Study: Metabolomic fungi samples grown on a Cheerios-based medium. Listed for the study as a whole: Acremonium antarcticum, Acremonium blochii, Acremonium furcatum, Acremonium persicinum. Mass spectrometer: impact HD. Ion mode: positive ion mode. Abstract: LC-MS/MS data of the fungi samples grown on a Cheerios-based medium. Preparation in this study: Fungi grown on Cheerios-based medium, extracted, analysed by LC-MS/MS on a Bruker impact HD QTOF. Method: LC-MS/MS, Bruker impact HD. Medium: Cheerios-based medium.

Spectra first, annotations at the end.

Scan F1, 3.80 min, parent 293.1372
123.045:100 149.060:23[C9H9O2+] 151.040:82[C8H7O3+] 161.061:18[C10H9O2+] 165.055:21[C9H9O3+] 167.036:38[C8H7O4+] 177.055:92[C10H9O3+] 193.049:27[C10H9O4+] 205.051:33[C11H9O4+ (loss of C5H12O)] 247.136:25[C15H19O3+ (loss of CH2O2)]
Scan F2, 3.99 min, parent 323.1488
109.101:8[C8H13+] 123.081:13[C8H11O+] 137.096:5[C9H13O+] 159.045:35[C10H7O2+] 177.053:23 178.058:6 195.067:6[C10H11O4+] 207.065:100[C11H11O4+] 208.071:17 323.149:9[C17H23O6+ (precursor)]
Scan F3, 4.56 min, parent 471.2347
145.102:7[C11H13+] 163.040:100[C9H7O3+] 164.044:9 187.149:38[C14H19+] 188.151:7 189.164:12[C14H21+] 351.196:16[C23H27O3+] 369.208:17[C23H29O4+] 370.213:6 471.240:23[C27H35O7+ (precursor)]
Scan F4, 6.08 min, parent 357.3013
95.086:70[C7H11+] 97.102:52[C7H13+] 107.087:60[C8H11+] 109.102:69[C8H13+] 121.102:96[C9H13+] 135.117:100[C10H15+] 149.133:58[C11H17+] 247.243:63[C18H31+] 265.252:52[C18H33O+ (loss of C3H8O3)] 339.289:53[C21H39O3+ (loss of H2O)]

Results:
F1 (293.1372): [M+H]+ of C16H20O5. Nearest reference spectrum curvularin, C1CCCC(C)OC(=O)Cc2cc(O)cc(O)c2C(=O)C1; the fit is partial, so an isomer is as likely.
F2 (323.1488): C17H23O6+; most likely C17H22O6 as [M+H]+. No structure assigned. (p = 0.95).
Ranked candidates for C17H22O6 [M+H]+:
Mycophendic acid, COc1c(C)c2c(c(O)c1CCC(C)CCC(=O)O)C(=O)OC2 51%
COc1c(C)c2c(c(O)c1CCCCCCC(=O)O)C(=O)OC2 4%
none of these 45%
F3 (471.2347): The ion is C27H35O7+. (p = 0.99)
F4 (357.3013): C21H40O4, [M+H]+: MG 18:1 or an isomer (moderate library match).
